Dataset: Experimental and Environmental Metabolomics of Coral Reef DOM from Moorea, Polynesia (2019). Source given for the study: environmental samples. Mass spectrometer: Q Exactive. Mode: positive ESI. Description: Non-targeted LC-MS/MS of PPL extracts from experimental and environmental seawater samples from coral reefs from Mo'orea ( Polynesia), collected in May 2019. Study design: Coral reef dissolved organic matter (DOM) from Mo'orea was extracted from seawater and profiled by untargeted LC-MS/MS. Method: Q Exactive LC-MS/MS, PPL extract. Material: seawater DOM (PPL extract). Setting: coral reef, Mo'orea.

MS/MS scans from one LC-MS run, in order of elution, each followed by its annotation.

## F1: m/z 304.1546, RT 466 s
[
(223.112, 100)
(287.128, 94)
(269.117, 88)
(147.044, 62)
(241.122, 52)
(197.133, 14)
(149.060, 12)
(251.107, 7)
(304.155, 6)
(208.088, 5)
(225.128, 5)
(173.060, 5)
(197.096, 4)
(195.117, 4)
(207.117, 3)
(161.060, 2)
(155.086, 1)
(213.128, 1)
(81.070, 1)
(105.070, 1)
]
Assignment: Ion C17H22NO4+, likely [M+NH4]+ of C17H18O4; structure open.
Assigned peaks: 147.044 C9H7O2+ loss of C8H15NO2; 149.060 C9H9O2+ loss of C8H13NO2; 173.060 C11H9O2+ loss of C6H13NO2; 197.096 C14H13O+ loss of C3H9NO3; 197.133 C15H17+ loss of C2H5NO4; 223.112 C16H15O+ loss of CH7NO3; 225.128 C16H17O+ loss of CH5NO3; 241.122 C16H17O2+ loss of CH5NO2; 251.107 C17H15O2+ loss of 2 H2O + NH3; 269.117 C17H17O3+ loss of H2O + NH3; 287.128 C17H19O4+ loss of NH3; 304.155 precursor

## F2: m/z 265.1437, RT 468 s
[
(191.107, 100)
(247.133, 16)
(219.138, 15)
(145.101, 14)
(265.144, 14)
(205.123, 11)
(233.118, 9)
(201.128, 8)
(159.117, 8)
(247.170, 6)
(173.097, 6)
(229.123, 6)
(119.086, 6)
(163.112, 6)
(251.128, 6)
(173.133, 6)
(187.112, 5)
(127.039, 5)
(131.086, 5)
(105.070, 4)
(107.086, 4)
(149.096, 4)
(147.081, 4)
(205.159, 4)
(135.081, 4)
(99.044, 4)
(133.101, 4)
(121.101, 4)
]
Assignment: Ion formula C15H21O4+; adduct and structure open.
Assigned peaks: 105.070 C8H9+ loss of C7H12O4; 107.086 C8H11+ loss of C7H10O4; 119.086 C9H11+ loss of C6H10O4; 127.039 C6H7O3+ loss of C9H14O; 131.086 C10H11+ loss of C5H10O4; 145.101 C11H13+ loss of C4H8O4; 147.081 C10H11O+ loss of C5H10O3; 149.096 C10H13O+ loss of C5H8O3; 159.117 C12H15+ loss of C3H6O4; 163.112 C11H15O+ loss of C4H6O3; 173.097 C12H13O+ loss of C3H8O3; 173.133 C13H17+ loss of C2H4O4; 187.112 C13H15O+ loss of C2H6O3; 191.107 C12H15O2+ loss of C3H6O2; 201.128 C14H17O+ loss of CH2O2 + H2O; 205.123 C13H17O2+ loss of C2H4O2; 219.138 C14H19O2+ loss of CH2O2; 229.123 C15H17O2+ loss of 2 H2O; 233.118 C14H17O3+ loss of CH4O; 247.133 C15H19O3+ loss of H2O; 251.128 C14H19O4+ loss of CH2; 265.144 precursor

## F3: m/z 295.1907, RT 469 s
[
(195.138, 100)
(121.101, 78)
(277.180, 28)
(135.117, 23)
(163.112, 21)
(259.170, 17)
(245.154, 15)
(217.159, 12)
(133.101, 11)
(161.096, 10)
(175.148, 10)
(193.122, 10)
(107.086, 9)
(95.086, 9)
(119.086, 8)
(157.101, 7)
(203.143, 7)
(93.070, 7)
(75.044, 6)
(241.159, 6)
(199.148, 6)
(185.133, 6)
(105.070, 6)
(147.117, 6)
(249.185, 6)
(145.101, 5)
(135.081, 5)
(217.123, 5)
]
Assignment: Ion C17H27O4+, likely [M+H]+ of C17H26O4; structure open.
Assigned peaks: 75.044 C3H7O2+; 93.070 C7H9+; 95.086 C7H11+; 105.070 C8H9+ loss of C9H18O4; 107.086 C8H11+ loss of C9H16O4; 119.086 C9H11+ loss of C8H16O4; 121.101 C9H13+ loss of C8H14O4; 133.101 C10H13+ loss of C7H14O4; 135.081 C9H11O+ loss of C8H16O3; 135.117 C10H15+ loss of C7H12O4; 145.101 C11H13+ loss of C6H14O4; 147.117 C11H15+ loss of C6H12O4; 157.101 C12H13+ loss of C5H14O4; 161.096 C11H13O+ loss of C6H14O3; 163.112 C11H15O+ loss of C6H12O3; 175.148 C13H19+ loss of C4H8O4; 185.133 C14H17+ loss of C3H10O4; 193.122 C12H17O2+ loss of C5H10O2; 195.138 C12H19O2+ loss of C5H8O2; 199.148 C15H19+ loss of C2H8O4; 203.143 C14H19O+ loss of C3H8O3; 217.123 C14H17O2+ loss of C3H10O2; 217.159 C15H21O+ loss of C2H6O3; 241.159 C17H21O+ loss of 3 H2O; 245.154 C16H21O2+ loss of CH6O2; 249.185 C16H25O2+ loss of CH2O2; 259.170 C17H23O2+ loss of 2 H2O; 277.180 C17H25O3+ loss of H2O

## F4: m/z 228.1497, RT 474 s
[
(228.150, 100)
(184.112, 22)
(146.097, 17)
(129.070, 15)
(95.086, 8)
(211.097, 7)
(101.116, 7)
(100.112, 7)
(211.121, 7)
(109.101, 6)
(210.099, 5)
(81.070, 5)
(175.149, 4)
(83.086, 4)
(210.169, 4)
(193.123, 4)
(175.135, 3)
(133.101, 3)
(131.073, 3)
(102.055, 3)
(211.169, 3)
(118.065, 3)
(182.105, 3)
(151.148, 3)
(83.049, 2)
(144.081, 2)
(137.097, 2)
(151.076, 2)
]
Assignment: Ion formula C14H18N3+; adduct and structure open.
Assigned peaks: 81.070 C6H9+ loss of C8H9N3; 83.086 C6H11+ loss of C8H7N3; 95.086 C7H11+ loss of C7H7N3; 100.112 C6H14N+ loss of C8H4N2; 109.101 C8H13+ loss of C6H5N3; 118.065 C8H8N+ loss of C6H10N2; 129.070 C10H9+ loss of C4H9N3; 133.101 C10H13+ loss of C4H5N3; 144.081 C10H10N+ loss of C4H8N2; 146.097 C10H12N+ loss of C4H6N2; 175.135 C12H17N+•; 184.112 C13H14N+ loss of CH4N2; 228.150 precursor

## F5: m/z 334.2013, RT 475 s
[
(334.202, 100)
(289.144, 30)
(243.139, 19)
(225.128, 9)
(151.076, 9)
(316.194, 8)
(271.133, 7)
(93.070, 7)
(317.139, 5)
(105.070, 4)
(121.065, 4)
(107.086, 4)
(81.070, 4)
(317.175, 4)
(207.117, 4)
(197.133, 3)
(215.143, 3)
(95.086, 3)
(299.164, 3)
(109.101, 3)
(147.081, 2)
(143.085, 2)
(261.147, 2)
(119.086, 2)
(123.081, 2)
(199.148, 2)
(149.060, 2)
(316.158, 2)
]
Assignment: Ion formula C19H28NO4+; adduct and structure open.
Assigned peaks: 81.070 C6H9+; 93.070 C7H9+; 95.086 C7H11+; 105.070 C8H9+; 107.086 C8H11+; 109.101 C8H13+; 119.086 C9H11+; 121.065 C8H9O+; 123.081 C8H11O+; 143.085 C11H11+ loss of C8H17NO4; 147.081 C10H11O+ loss of C9H17NO3; 149.060 C9H9O2+ loss of C10H19NO2; 151.076 C9H11O2+ loss of C10H17NO2; 197.133 C15H17+ loss of C4H11NO4; 199.148 C15H19+ loss of C4H9NO4; 207.117 C16H15+ loss of C3H13NO4; 215.143 C15H19O+ loss of C4H9NO3; 225.128 C16H17O+ loss of C3H11NO3; 243.139 C16H19O2+ loss of C3H9NO2; 271.133 C17H19O3+ loss of C2H9NO; 289.144 C17H21O4+ loss of C2H7N; 299.164 C19H23O3+ loss of H2O + NH3; 317.175 C19H25O4+ loss of NH3; 334.202 precursor

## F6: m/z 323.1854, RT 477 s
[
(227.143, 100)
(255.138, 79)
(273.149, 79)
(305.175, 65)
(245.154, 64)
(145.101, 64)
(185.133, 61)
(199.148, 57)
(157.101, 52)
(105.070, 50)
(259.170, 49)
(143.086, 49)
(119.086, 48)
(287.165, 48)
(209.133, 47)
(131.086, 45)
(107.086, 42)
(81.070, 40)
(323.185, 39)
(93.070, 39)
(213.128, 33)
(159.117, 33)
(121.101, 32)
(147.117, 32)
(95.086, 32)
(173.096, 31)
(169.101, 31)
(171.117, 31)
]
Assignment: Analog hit: Verrucarol | CC1=CC2OC3CC(O)C(C)(C2(CO)CC1)C31CO1 | [M+H]+ | delta +56.0262 | +C3H4O. Likely C18H26O5, observed as [M+H]+. Treat the relationship as a lead only.
Assigned peaks: 81.070 C6H9+; 93.070 C7H9+; 95.086 C7H11+; 105.070 C8H9+; 107.086 C8H11+; 119.086 C9H11+; 121.101 C9H13+; 131.086 C10H11+ loss of C8H16O5; 143.086 C11H11+ loss of C7H16O5; 145.101 C11H13+ loss of C7H14O5; 147.117 C11H15+ loss of C7H12O5; 157.101 C12H13+ loss of C6H14O5; 159.117 C12H15+ loss of C6H12O5; 169.101 C13H13+ loss of C5H14O5; 171.117 C13H15+ loss of C5H12O5; 173.096 C12H13O+ loss of C6H14O4; 185.133 C14H17+ loss of C4H10O5; 213.128 C15H17O+ loss of C3H10O4; 227.143 C16H19O+ loss of C2H8O4; 245.154 C16H21O2+ loss of C2H6O3; 259.170 C17H23O2+ loss of CH2O2 + H2O; 287.165 C18H23O3+ loss of 2 H2O; 305.175 C18H25O4+ loss of H2O; 323.185 precursor

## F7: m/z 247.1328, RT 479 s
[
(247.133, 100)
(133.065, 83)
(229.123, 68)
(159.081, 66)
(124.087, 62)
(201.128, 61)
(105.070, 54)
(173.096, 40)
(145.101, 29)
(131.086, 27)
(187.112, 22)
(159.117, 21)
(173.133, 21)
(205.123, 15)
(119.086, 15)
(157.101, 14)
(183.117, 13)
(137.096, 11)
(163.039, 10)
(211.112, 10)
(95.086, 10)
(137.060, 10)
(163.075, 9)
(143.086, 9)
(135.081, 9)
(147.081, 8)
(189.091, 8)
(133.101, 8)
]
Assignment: Ion formula C15H19O3+; adduct and structure open.
Assigned peaks: 95.086 C7H11+ loss of C8H8O3; 105.070 C8H9+ loss of C7H10O3; 119.086 C9H11+ loss of C6H8O3; 131.086 C10H11+ loss of C5H8O3; 133.065 C9H9O+ loss of C6H10O2; 133.101 C10H13+ loss of C5H6O3; 135.081 C9H11O+ loss of C6H8O2; 137.060 C8H9O2+ loss of C7H10O; 137.096 C9H13O+ loss of C6H6O2; 143.086 C11H11+ loss of C4H8O3; 145.101 C11H13+ loss of C4H6O3; 147.081 C10H11O+ loss of C5H8O2; 157.101 C12H13+ loss of C3H6O3; 159.081 C11H11O+ loss of C4H8O2; 159.117 C12H15+ loss of C3H4O3; 163.039 C9H7O3+ loss of C6H12; 163.075 C10H11O2+ loss of C5H8O; 173.096 C12H13O+ loss of C3H6O2; 173.133 C13H17+ loss of C2H2O3; 183.117 C14H15+ loss of CH2O2 + H2O; 187.112 C13H15O+ loss of C2H4O2; 189.091 C12H13O2+ loss of C3H6O; 201.128 C14H17O+ loss of CH2O2; 205.123 C13H17O2+ loss of C2H2O; 211.112 C15H15O+ loss of 2 H2O; 229.123 C15H17O2+ loss of H2O; 247.133 precursor

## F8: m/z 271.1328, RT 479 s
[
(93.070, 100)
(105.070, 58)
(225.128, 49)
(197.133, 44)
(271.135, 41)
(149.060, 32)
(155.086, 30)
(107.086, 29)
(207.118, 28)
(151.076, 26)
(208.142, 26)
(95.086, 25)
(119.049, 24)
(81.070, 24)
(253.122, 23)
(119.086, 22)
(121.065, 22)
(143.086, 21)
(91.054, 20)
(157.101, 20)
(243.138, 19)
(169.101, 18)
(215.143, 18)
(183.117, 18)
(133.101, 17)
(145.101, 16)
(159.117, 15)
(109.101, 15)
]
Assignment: Ion formula C17H19O3+; adduct and structure open.
Assigned peaks: 81.070 C6H9+ loss of C11H10O3; 91.054 C7H7+ loss of C10H12O3; 93.070 C7H9+ loss of C10H10O3; 95.086 C7H11+ loss of C10H8O3; 105.070 C8H9+ loss of C9H10O3; 107.086 C8H11+ loss of C9H8O3; 109.101 C8H13+ loss of C9H6O3; 119.049 C8H7O+ loss of C9H12O2; 119.086 C9H11+ loss of C8H8O3; 121.065 C8H9O+ loss of C9H10O2; 133.101 C10H13+ loss of C7H6O3; 143.086 C11H11+ loss of C6H8O3; 145.101 C11H13+ loss of C6H6O3; 149.060 C9H9O2+ loss of C8H10O; 151.076 C9H11O2+ loss of C8H8O; 155.086 C12H11+ loss of C5H8O3; 157.101 C12H13+ loss of C5H6O3; 159.117 C12H15+ loss of C5H4O3; 169.101 C13H13+ loss of C4H6O3; 183.117 C14H15+ loss of C3H4O3; 197.133 C15H17+ loss of C2H2O3; 207.118 C16H15+ loss of CH2O2 + H2O; 215.143 C15H19O+ loss of C2O2; 225.128 C16H17O+ loss of CH2O2; 243.138 C16H19O2+ loss of CO; 253.122 C17H17O2+ loss of H2O; 271.135 precursor

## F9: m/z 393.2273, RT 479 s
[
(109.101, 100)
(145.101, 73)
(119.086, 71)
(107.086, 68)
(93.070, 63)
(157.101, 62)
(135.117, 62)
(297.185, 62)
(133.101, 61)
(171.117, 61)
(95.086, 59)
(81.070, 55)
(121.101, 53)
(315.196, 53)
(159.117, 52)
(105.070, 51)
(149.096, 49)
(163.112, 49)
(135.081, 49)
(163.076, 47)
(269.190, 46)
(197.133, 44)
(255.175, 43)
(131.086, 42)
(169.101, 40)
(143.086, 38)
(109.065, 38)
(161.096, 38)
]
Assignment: Ion formula probably C22H33O6+.
Assigned peaks: 81.070 C6H9+; 93.070 C7H9+; 95.086 C7H11+; 105.070 C8H9+; 107.086 C8H11+; 109.065 C7H9O+; 109.101 C8H13+; 119.086 C9H11+; 121.101 C9H13+; 131.086 C10H11+; 133.101 C10H13+; 135.081 C9H11O+; 135.117 C10H15+; 143.086 C11H11+; 145.101 C11H13+; 149.096 C10H13O+; 157.101 C12H13+; 159.117 C12H15+; 161.096 C11H13O+; 163.076 C10H11O2+; 163.112 C11H15O+; 169.101 C13H13+; 171.117 C13H15+; 197.133 C15H17+ loss of C7H16O6; 255.175 C18H23O+ loss of C4H10O5; 269.190 C19H25O+ loss of C3H8O5; 297.185 C20H25O2+ loss of C2H8O4; 315.196 C20H27O3+ loss of C2H6O3

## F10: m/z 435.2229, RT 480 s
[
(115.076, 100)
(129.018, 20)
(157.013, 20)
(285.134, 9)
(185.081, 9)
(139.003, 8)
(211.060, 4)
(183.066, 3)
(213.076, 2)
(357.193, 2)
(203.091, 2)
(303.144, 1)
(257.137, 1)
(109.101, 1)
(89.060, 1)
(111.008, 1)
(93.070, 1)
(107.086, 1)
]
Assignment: Ion C20H35O10+, likely [M+H]+ of C20H34O10; structure open. Likely class: Carboxylic acids and derivatives.
Assigned peaks: 115.076 C6H11O2+; 129.018 C5H5O4+; 157.013 C6H5O5+; 185.081 C9H13O4+; 285.134 C14H21O6+ loss of C6H14O4

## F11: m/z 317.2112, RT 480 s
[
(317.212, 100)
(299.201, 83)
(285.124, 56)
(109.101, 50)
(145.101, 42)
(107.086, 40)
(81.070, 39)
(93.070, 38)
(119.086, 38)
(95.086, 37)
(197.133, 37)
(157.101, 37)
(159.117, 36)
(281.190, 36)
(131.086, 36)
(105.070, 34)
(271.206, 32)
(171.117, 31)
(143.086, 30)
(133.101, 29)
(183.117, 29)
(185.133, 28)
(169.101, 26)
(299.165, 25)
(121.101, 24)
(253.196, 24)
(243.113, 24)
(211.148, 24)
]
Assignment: Ion formula C20H29O3+; adduct and structure open.
Assigned peaks: 81.070 C6H9+; 93.070 C7H9+; 95.086 C7H11+; 105.070 C8H9+; 107.086 C8H11+; 109.101 C8H13+; 119.086 C9H11+ loss of C11H18O3; 121.101 C9H13+ loss of C11H16O3; 131.086 C10H11+ loss of C10H18O3; 133.101 C10H13+ loss of C10H16O3; 143.086 C11H11+ loss of C9H18O3; 145.101 C11H13+ loss of C9H16O3; 157.101 C12H13+ loss of C8H16O3; 159.117 C12H15+ loss of C8H14O3; 169.101 C13H13+ loss of C7H16O3; 171.117 C13H15+ loss of C7H14O3; 183.117 C14H15+ loss of C6H14O3; 185.133 C14H17+ loss of C6H12O3; 197.133 C15H17+ loss of C5H12O3; 211.148 C16H19+ loss of C4H10O3; 253.196 C19H25+ loss of CH2O2 + H2O; 271.206 C19H27O+ loss of CH2O2; 281.190 C20H25O+ loss of 2 H2O; 299.201 C20H27O2+ loss of H2O; 317.212 precursor

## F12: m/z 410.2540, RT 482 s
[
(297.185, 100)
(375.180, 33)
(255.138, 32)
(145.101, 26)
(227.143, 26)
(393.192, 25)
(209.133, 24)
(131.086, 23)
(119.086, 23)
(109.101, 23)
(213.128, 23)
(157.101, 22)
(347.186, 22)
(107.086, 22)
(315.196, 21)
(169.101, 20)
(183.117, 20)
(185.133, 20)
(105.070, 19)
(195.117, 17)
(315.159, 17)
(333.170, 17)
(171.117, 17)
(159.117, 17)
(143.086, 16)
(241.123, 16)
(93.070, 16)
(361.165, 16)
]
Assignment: Ion C22H36NO6+, likely [M+NH4]+ of C22H32O6; structure open.
Assigned peaks: 93.070 C7H9+; 105.070 C8H9+; 107.086 C8H11+; 109.101 C8H13+; 119.086 C9H11+; 131.086 C10H11+; 143.086 C11H11+; 145.101 C11H13+; 157.101 C12H13+; 159.117 C12H15+; 169.101 C13H13+; 171.117 C13H15+; 183.117 C14H15+; 185.133 C14H17+; 195.117 C15H15+; 209.133 C16H17+; 213.128 C15H17O+ loss of C7H19NO5; 297.185 C20H25O2+ loss of C2H11NO4; 315.159 C19H23O4+ loss of C3H13NO2; 315.196 C20H27O3+ loss of C2H9NO3; 333.170 C19H25O5+ loss of C3H11NO; 347.186 C20H27O5+ loss of C2H9NO
